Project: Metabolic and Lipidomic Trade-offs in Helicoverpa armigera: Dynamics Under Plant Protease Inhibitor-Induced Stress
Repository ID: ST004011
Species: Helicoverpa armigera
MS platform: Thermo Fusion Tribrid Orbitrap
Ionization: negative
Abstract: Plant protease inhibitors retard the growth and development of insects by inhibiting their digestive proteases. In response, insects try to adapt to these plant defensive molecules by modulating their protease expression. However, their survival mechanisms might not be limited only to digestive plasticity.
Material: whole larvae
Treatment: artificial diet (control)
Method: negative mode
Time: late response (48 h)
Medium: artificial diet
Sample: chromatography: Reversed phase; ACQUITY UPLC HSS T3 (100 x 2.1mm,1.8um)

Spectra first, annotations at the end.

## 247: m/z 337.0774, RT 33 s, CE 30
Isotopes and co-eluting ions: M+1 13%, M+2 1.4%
mz=85.0291, height=9 | mz=89.0240, height=3 | mz=93.0347, height=3 | mz=99.0084, height=8, annotation=C4H3O3- | mz=101.0239, height=3 | mz=113.0239, height=12, annotation=C5H5O3- | mz=113.9957, height=15 | mz=115.0035, height=6 | mz=126.9046, height=10 | mz=127.0032, height=8 |
mz=129.0190, height=5, annotation=C5H5O4- | mz=131.0458, height=6 | mz=137.0240, height=11 | mz=157.0139, height=16, annotation=C6H5O5- | mz=174.0168, height=53, annotation=C6H6O6-• | mz=220.7652, height=3 | mz=277.0564, height=79, annotation=C10H13O9- loss of C2H4O2 | mz=337.0776, height=100, annotation=C12H17O11- (precursor)
## 262: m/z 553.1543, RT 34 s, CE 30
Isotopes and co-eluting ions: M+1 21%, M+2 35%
mz=89.0242, height=51, annotation=C3H5O3- | mz=113.0235, height=31, annotation=C5H5O3- | mz=167.0211, height=59 | mz=179.0559, height=100, annotation=C6H11O6- | mz=221.9864, height=28 | mz=276.7203, height=32 | mz=337.1143, height=32, annotation=C13H21O10- | mz=517.1771, height=92, annotation=C19H33O16- loss of HCl | mz=544.8526, height=31
## 273: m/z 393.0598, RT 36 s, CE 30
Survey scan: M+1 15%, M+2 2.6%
mz=78.9184, height=2 | mz=78.9589, height=100, annotation=O3P- | mz=96.9695, height=25, annotation=H2O4P- | mz=112.9853, height=2 | mz=151.0400, height=5, annotation=C8H7O3- | mz=180.0664, height=2 | mz=223.0014, height=5, annotation=C6H8O7P- | mz=241.0119, height=39, annotation=C6H10O8P- | mz=393.0591, height=18, annotation=C14H18O11P- (precursor)
## 280: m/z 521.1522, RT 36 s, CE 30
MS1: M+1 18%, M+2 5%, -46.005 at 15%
mz=89.0243, height=5, annotation=C3H5O3- | mz=101.0244, height=4 | mz=113.0242, height=2 | mz=119.0349, height=3 | mz=125.0242, height=2 | mz=145.0616, height=3 | mz=151.0399, height=100, annotation=C8H7O3- | mz=179.0561, height=2 | mz=180.0666, height=5 | mz=221.0668, height=3 |
mz=323.0981, height=6, annotation=C12H19O10-
## 310: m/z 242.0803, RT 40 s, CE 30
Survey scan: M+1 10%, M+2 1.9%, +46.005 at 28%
mz=78.9589, height=100, annotation=O3P- | mz=81.0457, height=18 | mz=84.0453, height=5, annotation=C4H6NO- | mz=85.0403, height=6 | mz=88.0403, height=5, annotation=C3H6NO2- | mz=89.0240, height=13, annotation=C3H5O3- | mz=90.0274, height=6 | mz=109.0406, height=74 | mz=110.0359, height=5 | mz=114.0556, height=11, annotation=C5H8NO2- |
mz=116.0713, height=13, annotation=C5H10NO2- | mz=122.0721, height=14 | mz=124.0764, height=5, annotation=C7H10NO- | mz=125.0351, height=6 | mz=127.0512, height=22 | mz=128.0350, height=8, annotation=C5H6NO3- | mz=130.0871, height=6, annotation=C6H12NO2- | mz=152.9958, height=28, annotation=C3H6O5P- loss of C4H11NO | mz=155.1185, height=14 | mz=158.0822, height=35, annotation=C7H12NO3- loss of H5O3P |
mz=168.0430, height=96, annotation=C4H11NO4P- loss of C3H6O2 | mz=171.0065, height=7, annotation=C3H8O6P- loss of C4H9N | mz=180.1140, height=7 | mz=181.1597, height=5 | mz=198.1330, height=23 | mz=199.1083, height=7 | mz=225.1495, height=6 | mz=242.0797, height=25, annotation=C7H17NO6P- (precursor)
## 322: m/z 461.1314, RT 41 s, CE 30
mz=85.0291, height=2 | mz=89.0241, height=2 | mz=103.0397, height=3 | mz=105.0190, height=4 | mz=112.9850, height=3 | mz=145.0617, height=9 | mz=146.0457, height=3 | mz=146.0651, height=2 | mz=146.0819, height=2 | mz=147.0298, height=30, annotation=C5H7O5- |
mz=147.0661, height=100, annotation=C6H11O4- | mz=215.0824, height=3 | mz=253.0387, height=8 | mz=325.0596, height=2 | mz=393.0584, height=2
## 351: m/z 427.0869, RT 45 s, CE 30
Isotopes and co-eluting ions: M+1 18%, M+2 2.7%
mz=112.9853, height=100, annotation=C2H2NaO4- | mz=343.2124, height=8
## 356: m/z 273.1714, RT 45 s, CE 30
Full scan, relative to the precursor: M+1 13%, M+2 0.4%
mz=83.0500, height=12, annotation=C5H7O- | mz=85.0293, height=16, annotation=C4H5O2- | mz=97.0658, height=24, annotation=C6H9O- | mz=99.0815, height=32, annotation=C6H11O- | mz=101.0608, height=20, annotation=C5H9O2- | mz=109.0655, height=9, annotation=C7H9O- | mz=111.0814, height=69, annotation=C7H11O- | mz=113.0606, height=25, annotation=C6H9O2- | mz=113.0970, height=17, annotation=C7H13O- | mz=115.0399, height=40, annotation=C5H7O3- |
mz=127.0764, height=31, annotation=C7H11O2- | mz=127.1127, height=19, annotation=C8H15O- | mz=129.0920, height=100, annotation=C7H13O2- | mz=137.0603, height=10, annotation=C8H9O2- | mz=137.0975, height=12, annotation=C9H13O- | mz=139.1128, height=34, annotation=C9H15O- | mz=145.0502, height=11, annotation=C6H9O4- | mz=145.0614, height=8 | mz=155.0713, height=39, annotation=C8H11O3- | mz=155.1074, height=18, annotation=C9H15O2- |
mz=157.1231, height=10, annotation=C9H17O2- | mz=175.1492, height=15, annotation=C13H19- loss of CH6O5 | mz=187.1335, height=14, annotation=C10H19O3- loss of C4H6O2 | mz=188.0474, height=8 | mz=193.1595, height=18, annotation=C13H21O- loss of CH4O4 | mz=237.1492, height=8, annotation=C14H21O3- loss of 2 H2O | mz=255.1599, height=28, annotation=C14H23O4- loss of H2O | mz=273.1708, height=81, annotation=C14H25O5- (precursor)

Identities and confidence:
247 (337.0774): Formula C12H18O11, ion [M-H]-. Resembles ascorbyl glucoside (C1(CO)OC(OC2=C(O)C(C(O)CO)OC2=O)C(O)C(O)C1O) but not peak for peak; possibly an isomer.
262 (553.1543): Ion C19H34ClO16-, likely [M+Cl]- of C19H34O16; structure open.
273 (393.0598): Ion C14H18O11P-, likely [M-H]- of C14H19O11P; structure open.
280 (521.1522): Composition C21H29O15-; not identified further.
310 (242.0803): Composition C7H17NO6P-; not identified further.
322 (461.1314): Composition C19H25O13-; not identified further. This ion alone may not settle the call.
351 (427.0869): Composition C16H20NaO12-; not identified further. This ion alone may not settle the call.
356 (273.1714): Composition C14H25O5-; not identified further. Class: Fatty Acyls.
